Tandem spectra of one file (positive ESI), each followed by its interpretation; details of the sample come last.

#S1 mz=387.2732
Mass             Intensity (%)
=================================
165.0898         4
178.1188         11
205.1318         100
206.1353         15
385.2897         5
The ion is C20H36N4NaO2+. Elutes at 218 s.
Annotated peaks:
  205.1318 C10H18N2NaO+

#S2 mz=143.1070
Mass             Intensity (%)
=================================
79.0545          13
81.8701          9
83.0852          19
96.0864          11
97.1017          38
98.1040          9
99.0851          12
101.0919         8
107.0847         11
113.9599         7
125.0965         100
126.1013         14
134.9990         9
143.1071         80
C8H15O2+; most likely C8H14O2 as [M+H]+. No structure assigned. Likely class: Lactones. Elutes at 218 s.
Possible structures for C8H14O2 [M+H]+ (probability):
  CCCC1CCCC(=O)O1 38%
  gamma-Octanolactone, CCCCC1CCC(=O)O1 12%
  something else 50%
Annotated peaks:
  79.0545 C6H7+ loss of C2H8O2
  83.0852 C6H11+ loss of C2H4O2
  97.1017 C7H13+ loss of CH2O2
  107.0847 C8H11+ loss of 2 H2O
  125.0965 C8H13O+ loss of H2O
  143.1071 C8H15O2+ (precursor)

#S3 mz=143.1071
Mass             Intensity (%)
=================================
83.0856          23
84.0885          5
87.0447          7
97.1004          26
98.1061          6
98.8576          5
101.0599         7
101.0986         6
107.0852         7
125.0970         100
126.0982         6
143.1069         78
The ion is C8H15O2+. Elutes at 221 s.
Annotated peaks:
  83.0856 C6H11+ loss of C2H4O2
  87.0447 C4H7O2+ loss of C4H8
  97.1004 C7H13+ loss of CH2O2
  101.0599 C5H9O2+ loss of C3H6
  107.0852 C8H11+ loss of 2 H2O
  125.0970 C8H13O+ loss of H2O
  143.1069 C8H15O2+ (precursor)

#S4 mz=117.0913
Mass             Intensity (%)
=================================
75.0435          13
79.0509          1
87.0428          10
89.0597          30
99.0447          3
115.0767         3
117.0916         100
C6H13O2+; most likely C6H12O2 as [M+H]+. No structure assigned. Likely class: Fatty Acyls. Elutes at 224 s.
Possible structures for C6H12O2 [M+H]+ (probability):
  hexanoate, CCCCCC(=O)O 37%
  4-Methylvaleric acid, CC(C)CCC(=O)O 7%
  2-Methylvaleric Acid, CCCC(C)C(=O)O 4%
  2,2-dimethylbutyric acid, CCC(C)(C)C(=O)O 3%
  2-ethylbutyric acid, CCC(CC)C(=O)O 3%
  something else 46%
Annotated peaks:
  75.0435 C3H7O2+ loss of C3H6
  89.0597 C4H9O2+ loss of C2H4
  117.0916 C6H13O2+ (precursor)

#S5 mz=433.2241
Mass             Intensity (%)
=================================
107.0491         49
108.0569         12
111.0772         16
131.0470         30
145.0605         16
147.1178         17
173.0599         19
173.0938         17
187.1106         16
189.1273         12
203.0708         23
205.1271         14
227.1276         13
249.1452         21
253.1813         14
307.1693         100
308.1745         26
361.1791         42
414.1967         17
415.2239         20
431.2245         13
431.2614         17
C24H33O7+; most likely C24H32O7 as [M+H]+. No structure assigned. Elutes at 229 s.
Annotated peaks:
  107.0491 C7H7O+
  108.0569 C7H8O+•
  147.1178 C11H15+
  173.0599 C11H9O2+
  187.1106 C13H15O+
  189.1273 C13H17O+
  203.0708 C12H11O3+
  227.1276 C12H19O4+
  253.1813 C15H25O3+
  307.1693 C21H23O2+
  361.1791 C24H25O3+ loss of H8O4

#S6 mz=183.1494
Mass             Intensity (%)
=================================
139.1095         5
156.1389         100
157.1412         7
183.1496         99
The ion is C10H19N2O+. Elutes at 231 s.
Annotated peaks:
  156.1389 C9H18NO+ loss of HCN
  183.1496 C10H19N2O+ (precursor)

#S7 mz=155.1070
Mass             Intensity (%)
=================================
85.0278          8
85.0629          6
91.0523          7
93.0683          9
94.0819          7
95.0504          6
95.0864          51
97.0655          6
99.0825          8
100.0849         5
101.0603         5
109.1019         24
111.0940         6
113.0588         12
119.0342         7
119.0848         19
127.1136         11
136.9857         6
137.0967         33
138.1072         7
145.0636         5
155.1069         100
C9H15O2+; most likely C9H14O2 as [M+H]+. No structure assigned. Elutes at 232 s.
Possible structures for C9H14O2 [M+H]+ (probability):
  Octahydrocoumarin, trans-(-)-, O=C1CCC2CCCCC2O1 33%
  5-pent-1-enyloxolan-2-one, CCCC=CC1CCC(=O)O1 18%
  5-(3-methylbut-1-enyl)oxolan-2-one, CC(C)C=CC1CCC(=O)O1 5%
  5-(2,2-dimethylcyclopropyl)oxolan-2-one, CC1(C)CC1C1CCC(=O)O1 3%
  something else 41%
Annotated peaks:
  85.0278 C4H5O2+ loss of C5H10
  95.0864 C7H11+ loss of C2H4O2
  97.0655 C6H9O+ loss of C3H6O
  101.0603 C5H9O2+ loss of C4H6
  109.1019 C8H13+ loss of CH2O2
  113.0588 C6H9O2+ loss of C3H6
  119.0848 C9H11+ loss of 2 H2O
  137.0967 C9H13O+ loss of H2O
  155.1069 C9H15O2+ (precursor)

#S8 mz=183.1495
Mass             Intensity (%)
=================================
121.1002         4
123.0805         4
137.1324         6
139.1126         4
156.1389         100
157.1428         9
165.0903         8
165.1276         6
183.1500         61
The ion is C10H19N2O+. Elutes at 233 s.
Annotated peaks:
  121.1002 C9H13+ loss of CH6N2O
  123.0805 C8H11O+ loss of C2H8N2
  139.1126 C9H15O+ loss of CH4N2
  156.1389 C9H18NO+ loss of HCN
  183.1500 C10H19N2O+ (precursor)

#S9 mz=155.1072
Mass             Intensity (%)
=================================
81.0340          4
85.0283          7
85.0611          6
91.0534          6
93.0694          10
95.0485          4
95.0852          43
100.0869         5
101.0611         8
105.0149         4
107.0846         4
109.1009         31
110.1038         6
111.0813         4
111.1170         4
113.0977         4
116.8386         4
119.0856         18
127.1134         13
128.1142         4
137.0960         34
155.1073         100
The ion is C9H15O2+. Elutes at 233 s.
Annotated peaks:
  81.0340 C5H5O+ loss of C4H10O
  85.0283 C4H5O2+ loss of C5H10
  91.0534 C7H7+ loss of C2H8O2
  93.0694 C7H9+ loss of C2H6O2
  95.0485 C6H7O+ loss of C3H8O
  95.0852 C7H11+ loss of C2H4O2
  107.0846 C8H11+ loss of CH4O2
  109.1009 C8H13+ loss of CH2O2
  111.0813 C7H11O+ loss of C2H4O
  111.1170 C8H15+ loss of CO2
  119.0856 C9H11+ loss of 2 H2O
  137.0960 C9H13O+ loss of H2O
  155.1073 C9H15O2+ (precursor)

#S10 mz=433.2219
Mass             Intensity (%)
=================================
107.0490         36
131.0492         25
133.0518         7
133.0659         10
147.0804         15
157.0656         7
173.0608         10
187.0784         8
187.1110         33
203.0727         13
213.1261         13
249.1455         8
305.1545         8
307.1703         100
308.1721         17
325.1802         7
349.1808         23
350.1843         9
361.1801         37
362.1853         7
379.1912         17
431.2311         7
C24H33O7+; most likely C24H32O7 as [M+H]+. No structure assigned. Elutes at 236 s.
Annotated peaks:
  107.0490 C7H7O+
  131.0492 C9H7O+
  147.0804 C10H11O+
  157.0656 C11H9O+
  173.0608 C11H9O2+
  187.1110 C13H15O+
  213.1261 C15H17O+
  305.1545 C21H21O2+
  307.1703 C21H23O2+
  325.1802 C21H25O3+
  349.1808 C23H25O3+ loss of CH8O4
  361.1801 C24H25O3+ loss of H8O4
  379.1912 C24H27O4+ loss of 3 H2O

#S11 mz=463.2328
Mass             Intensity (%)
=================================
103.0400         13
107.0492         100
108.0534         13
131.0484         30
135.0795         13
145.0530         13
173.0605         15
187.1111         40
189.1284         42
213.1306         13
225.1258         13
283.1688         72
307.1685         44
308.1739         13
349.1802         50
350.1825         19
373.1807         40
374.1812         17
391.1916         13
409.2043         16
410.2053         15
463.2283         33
C25H35O8+; most likely C25H34O8 as [M+H]+. No structure assigned. Elutes at 236 s.
Possible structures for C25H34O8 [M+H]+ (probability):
  OCC1OC(OC(CCCCc2ccc(O)cc2)CCc2ccc(O)cc2)C(O)C(O)C1O 10%
  something else 90%
Annotated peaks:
  103.0400 C4H7O3+
  107.0492 C7H7O+
  131.0484 C9H7O+
  135.0795 C9H11O+
  173.0605 C11H9O2+
  187.1111 C13H15O+
  189.1284 C13H17O+
  283.1688 C19H23O2+
  349.1802 C23H25O3+
  373.1807 C25H25O3+ loss of H10O5
  391.1916 C25H27O4+ loss of H8O4
  463.2283 C25H35O8+ (precursor)

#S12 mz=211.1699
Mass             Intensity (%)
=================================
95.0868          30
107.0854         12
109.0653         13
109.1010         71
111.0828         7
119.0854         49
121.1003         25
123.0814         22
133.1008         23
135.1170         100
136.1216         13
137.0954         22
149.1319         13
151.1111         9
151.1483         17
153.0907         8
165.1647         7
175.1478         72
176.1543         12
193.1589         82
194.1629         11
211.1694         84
The ion is C13H23O2+. Elutes at 238 s.
Annotated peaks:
  107.0854 C8H11+
  109.0653 C7H9O+
  109.1010 C8H13+
  121.1003 C9H13+ loss of C4H10O2
  123.0814 C8H11O+ loss of C5H12O
  133.1008 C10H13+ loss of C3H10O2
  135.1170 C10H15+ loss of C3H8O2
  137.0954 C9H13O+ loss of C4H10O
  149.1319 C11H17+ loss of C2H6O2
  151.1111 C10H15O+ loss of C3H8O
  151.1483 C11H19+ loss of C2H4O2
  153.0907 C9H13O2+ loss of C4H10
  165.1647 C12H21+ loss of CH2O2
  175.1478 C13H19+ loss of 2 H2O
  193.1589 C13H21O+ loss of H2O
  211.1694 C13H23O2+ (precursor)

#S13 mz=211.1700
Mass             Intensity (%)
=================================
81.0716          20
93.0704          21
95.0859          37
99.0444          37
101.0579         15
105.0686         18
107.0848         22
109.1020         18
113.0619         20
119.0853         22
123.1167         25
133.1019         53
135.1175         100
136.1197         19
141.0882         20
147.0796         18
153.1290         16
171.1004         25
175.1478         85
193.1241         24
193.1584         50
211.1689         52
The ion is C13H23O2+. Elutes at 253 s.
Annotated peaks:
  93.0704 C7H9+
  95.0859 C7H11+
  99.0444 C5H7O2+
  107.0848 C8H11+
  109.1020 C8H13+
  123.1167 C9H15+ loss of C4H8O2
  133.1019 C10H13+ loss of C3H10O2
  135.1175 C10H15+ loss of C3H8O2
  175.1478 C13H19+ loss of 2 H2O
  193.1584 C13H21O+ loss of H2O
  211.1689 C13H23O2+ (precursor)

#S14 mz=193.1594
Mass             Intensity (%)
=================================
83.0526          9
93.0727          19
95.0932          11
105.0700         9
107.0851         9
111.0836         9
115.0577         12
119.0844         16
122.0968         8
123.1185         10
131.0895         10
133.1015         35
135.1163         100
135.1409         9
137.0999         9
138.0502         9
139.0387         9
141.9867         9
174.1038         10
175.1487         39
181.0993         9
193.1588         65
The ion is C13H21O+. Elutes at 254 s.
Possible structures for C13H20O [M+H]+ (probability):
  beta-ionone, CC(=O)C=CC1=C(C)CCCC1(C)C 17%
  Ionone, CC(=O)C=CC1C(C)=CCCC1(C)C 11%
  4-(3,5,6-trimethylcyclohex-2-en-1-yl)but-3-en-2-one, CC(=O)C=CC1C=C(C)CC(C)C1C 10%
  something else 62%
Annotated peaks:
  105.0700 C8H9+ loss of C5H12O
  107.0851 C8H11+ loss of C5H10O
  133.1015 C10H13+ loss of C3H8O
  135.1163 C10H15+ loss of C3H6O
  175.1487 C13H19+ loss of H2O
  193.1588 C13H21O+ (precursor)

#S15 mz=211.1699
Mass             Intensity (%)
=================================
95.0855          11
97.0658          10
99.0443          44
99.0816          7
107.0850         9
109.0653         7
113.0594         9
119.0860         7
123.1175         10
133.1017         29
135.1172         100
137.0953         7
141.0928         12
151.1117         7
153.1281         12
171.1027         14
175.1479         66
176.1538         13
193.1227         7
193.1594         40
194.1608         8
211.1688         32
The ion is C13H23O2+. Elutes at 255 s.
Annotated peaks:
  95.0855 C7H11+
  97.0658 C6H9O+
  99.0443 C5H7O2+
  107.0850 C8H11+
  109.0653 C7H9O+
  113.0594 C6H9O2+ loss of C7H14
  123.1175 C9H15+ loss of C4H8O2
  133.1017 C10H13+ loss of C3H10O2
  135.1172 C10H15+ loss of C3H8O2
  137.0953 C9H13O+ loss of C4H10O
  151.1117 C10H15O+ loss of C3H8O
  153.1281 C10H17O+ loss of C3H6O
  175.1479 C13H19+ loss of 2 H2O
  193.1594 C13H21O+ loss of H2O
  211.1688 C13H23O2+ (precursor)

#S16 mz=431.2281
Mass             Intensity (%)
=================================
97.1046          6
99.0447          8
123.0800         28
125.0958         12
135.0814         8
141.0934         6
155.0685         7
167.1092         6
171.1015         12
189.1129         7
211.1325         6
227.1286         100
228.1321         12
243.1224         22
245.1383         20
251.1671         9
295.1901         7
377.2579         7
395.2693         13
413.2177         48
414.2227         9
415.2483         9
C21H35O9+; most likely C21H34O9 as [M+H]+. No structure assigned. Elutes at 264 s.
Annotated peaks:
  99.0447 C5H7O2+
  123.0800 C8H11O+
  125.0958 C8H13O+
  135.0814 C9H11O+
  171.1015 C9H15O3+
  189.1129 C9H17O4+
  211.1325 C12H19O3+
  227.1286 C12H19O4+
  243.1224 C12H19O5+
  245.1383 C12H21O5+
  295.1901 C17H27O4+
  413.2177 C21H33O8+ loss of H2O

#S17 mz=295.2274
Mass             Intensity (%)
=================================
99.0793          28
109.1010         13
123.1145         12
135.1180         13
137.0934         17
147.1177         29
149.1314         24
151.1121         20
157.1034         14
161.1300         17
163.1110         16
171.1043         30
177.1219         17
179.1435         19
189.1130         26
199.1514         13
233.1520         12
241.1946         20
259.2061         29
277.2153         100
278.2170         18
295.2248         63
The ion is C18H31O3+. Elutes at 271 s.
Annotated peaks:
  109.1010 C8H13+
  147.1177 C11H15+
  149.1314 C11H17+
  151.1121 C10H15O+
  163.1110 C11H15O+
  179.1435 C12H19O+
  241.1946 C18H25+ loss of 3 H2O
  259.2061 C18H27O+ loss of 2 H2O
  277.2153 C18H29O2+ loss of H2O
  295.2248 C18H31O3+ (precursor)

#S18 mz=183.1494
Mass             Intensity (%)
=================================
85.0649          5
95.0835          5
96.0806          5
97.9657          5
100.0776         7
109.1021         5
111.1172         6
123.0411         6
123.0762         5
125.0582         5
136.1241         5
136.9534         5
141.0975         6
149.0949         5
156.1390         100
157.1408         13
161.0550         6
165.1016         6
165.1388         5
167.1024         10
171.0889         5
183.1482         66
C10H19N2O+; most likely C10H18N2O as [M+H]+. No structure assigned. Elutes at 271 s.
Annotated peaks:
  85.0649 C5H9O+ loss of C5H10N2
  96.0806 C6H10N+ loss of C4H9NO
  109.1021 C8H13+ loss of C2H6N2O
  111.1172 C8H15+ loss of C2H4N2O
  156.1390 C9H18NO+ loss of HCN
  165.1388 C10H17N2+ loss of H2O
  183.1482 C10H19N2O+ (precursor)

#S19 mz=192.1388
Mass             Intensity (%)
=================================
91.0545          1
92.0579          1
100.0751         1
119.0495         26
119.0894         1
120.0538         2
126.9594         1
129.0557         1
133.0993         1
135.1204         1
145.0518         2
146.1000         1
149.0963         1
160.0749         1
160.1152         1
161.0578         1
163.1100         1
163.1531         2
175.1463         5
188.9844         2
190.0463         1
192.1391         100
The ion is C12H18NO+. Likely class: Benzene and substituted derivatives. Elutes at 272 s.
Annotated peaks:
  91.0545 C7H7+
  100.0751 C5H10NO+ loss of C7H8
  119.0495 C8H7O+ loss of C4H11N
  149.0963 C10H13O+ loss of C2H5N
  192.1391 C12H18NO+ (precursor)

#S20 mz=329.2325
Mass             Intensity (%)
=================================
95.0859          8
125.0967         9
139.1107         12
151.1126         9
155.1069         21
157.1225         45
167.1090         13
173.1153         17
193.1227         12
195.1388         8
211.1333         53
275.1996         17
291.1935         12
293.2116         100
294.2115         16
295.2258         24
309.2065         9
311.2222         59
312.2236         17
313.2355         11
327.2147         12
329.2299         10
C18H33O5+; most likely C18H32O5 as [M+H]+. No structure assigned. Elutes at 286 s.
Annotated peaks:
  95.0859 C7H11+
  125.0967 C8H13O+
  139.1107 C9H15O+
  151.1126 C10H15O+
  155.1069 C9H15O2+
  157.1225 C9H17O2+
  195.1388 C12H19O2+
  211.1333 C12H19O3+
  275.1996 C18H27O2+ loss of 3 H2O
  293.2116 C18H29O3+ loss of 2 H2O
  311.2222 C18H31O4+ loss of H2O
  329.2299 C18H33O5+ (precursor)

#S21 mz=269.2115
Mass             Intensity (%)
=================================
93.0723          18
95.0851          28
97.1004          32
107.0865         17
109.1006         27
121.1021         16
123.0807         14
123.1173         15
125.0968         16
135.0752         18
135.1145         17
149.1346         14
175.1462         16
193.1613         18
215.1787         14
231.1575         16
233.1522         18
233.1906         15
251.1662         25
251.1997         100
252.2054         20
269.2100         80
The ion is C16H29O3+. Elutes at 295 s.
Annotated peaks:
  95.0851 C7H11+
  97.1004 C7H13+
  107.0865 C8H11+
  109.1006 C8H13+
  121.1021 C9H13+
  123.0807 C8H11O+
  123.1173 C9H15+
  125.0968 C8H13O+
  215.1787 C16H23+ loss of 3 H2O
  233.1906 C16H25O+ loss of 2 H2O
  251.1997 C16H27O2+ loss of H2O
  269.2100 C16H29O3+ (precursor)

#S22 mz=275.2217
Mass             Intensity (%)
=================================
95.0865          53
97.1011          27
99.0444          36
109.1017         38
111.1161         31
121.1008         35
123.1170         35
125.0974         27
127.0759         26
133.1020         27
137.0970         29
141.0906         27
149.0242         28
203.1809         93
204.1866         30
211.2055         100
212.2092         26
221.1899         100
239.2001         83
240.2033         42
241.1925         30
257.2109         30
C15H31O4+; most likely C15H30O4 as [M+H]+. No structure assigned. Elutes at 313 s.
Annotated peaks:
  95.0865 C7H11+
  97.1011 C7H13+
  99.0444 C5H7O2+
  109.1017 C8H13+
  111.1161 C8H15+
  121.1008 C9H13+
  123.1170 C9H15+
  127.0759 C7H11O2+
  133.1020 C10H13+
  137.0970 C9H13O+
  141.0906 C8H13O2+
  211.2055 C14H27O+ loss of CH2O2 + H2O
  221.1899 C15H25O+ loss of 3 H2O
  239.2001 C15H27O2+ loss of 2 H2O
  257.2109 C15H29O3+ loss of H2O

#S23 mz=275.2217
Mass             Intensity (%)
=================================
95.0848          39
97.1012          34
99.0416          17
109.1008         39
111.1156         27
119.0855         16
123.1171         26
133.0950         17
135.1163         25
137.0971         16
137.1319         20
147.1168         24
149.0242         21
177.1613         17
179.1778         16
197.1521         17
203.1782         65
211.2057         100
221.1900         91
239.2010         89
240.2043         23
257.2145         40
C15H31O4+; most likely C15H30O4 as [M+H]+. No structure assigned. Elutes at 314 s.
Annotated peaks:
  95.0848 C7H11+
  97.1012 C7H13+
  109.1008 C8H13+
  119.0855 C9H11+
  123.1171 C9H15+
  135.1163 C10H15+
  137.0971 C9H13O+
  137.1319 C10H17+
  147.1168 C11H15+
  203.1782 C15H23+ loss of H8O4
  211.2057 C14H27O+ loss of CH2O2 + H2O
  221.1900 C15H25O+ loss of 3 H2O
  239.2010 C15H27O2+ loss of 2 H2O

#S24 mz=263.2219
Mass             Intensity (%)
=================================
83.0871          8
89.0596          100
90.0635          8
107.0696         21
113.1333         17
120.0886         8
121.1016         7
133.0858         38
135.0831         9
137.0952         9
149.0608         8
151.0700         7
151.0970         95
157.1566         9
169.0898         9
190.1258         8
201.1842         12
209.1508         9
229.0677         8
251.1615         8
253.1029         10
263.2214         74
C14H31O4+; most likely C14H30O4 as [M+H]+. No structure assigned. Likely class: Organooxygen compounds. Elutes at 324 s.
Possible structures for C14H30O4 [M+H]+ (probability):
  2-[2-(2-octoxyethoxy)ethoxy]ethanol, CCCCCCCCOCCOCCOCCO 50%
  2-[2-[2-(2-ethylhexoxy)ethoxy]ethoxy]ethanol, CCCCC(CC)COCCOCCOCCO 4%
  something else 46%
Annotated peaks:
  107.0696 C4H11O3+
  113.1333 C8H17+
  121.1016 C9H13+
  137.0952 C9H13O+
  151.0970 C6H15O4+
  201.1842 C12H25O2+ loss of C2H6O2
  263.2214 C14H31O4+ (precursor)

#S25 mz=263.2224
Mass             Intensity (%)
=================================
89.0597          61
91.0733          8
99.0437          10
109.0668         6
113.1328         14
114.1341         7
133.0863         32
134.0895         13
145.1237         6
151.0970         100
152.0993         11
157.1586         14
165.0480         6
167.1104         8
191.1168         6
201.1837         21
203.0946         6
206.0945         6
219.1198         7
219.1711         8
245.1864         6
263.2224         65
C14H31O4+; most likely C14H30O4 as [M+H]+. No structure assigned. Likely class: Organooxygen compounds. Elutes at 325 s.
Possible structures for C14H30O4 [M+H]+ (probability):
  2-[2-(2-octoxyethoxy)ethoxy]ethanol, CCCCCCCCOCCOCCOCCO 50%
  2-[2-[2-(2-ethylhexoxy)ethoxy]ethoxy]ethanol, CCCCC(CC)COCCOCCOCCO 4%
  something else 46%
Annotated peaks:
  99.0437 C5H7O2+
  113.1328 C8H17+
  151.0970 C6H15O4+
  157.1586 C10H21O+
  201.1837 C12H25O2+ loss of C2H6O2
  263.2224 C14H31O4+ (precursor)

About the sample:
Listed for the study as a whole: Homo sapiens, environmental samples
Acquired on: maXis
Preparation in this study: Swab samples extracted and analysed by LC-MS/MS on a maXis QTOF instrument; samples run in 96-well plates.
This injection: material: house wall surface
Study: Amazon skin and environmental samples
MassIVE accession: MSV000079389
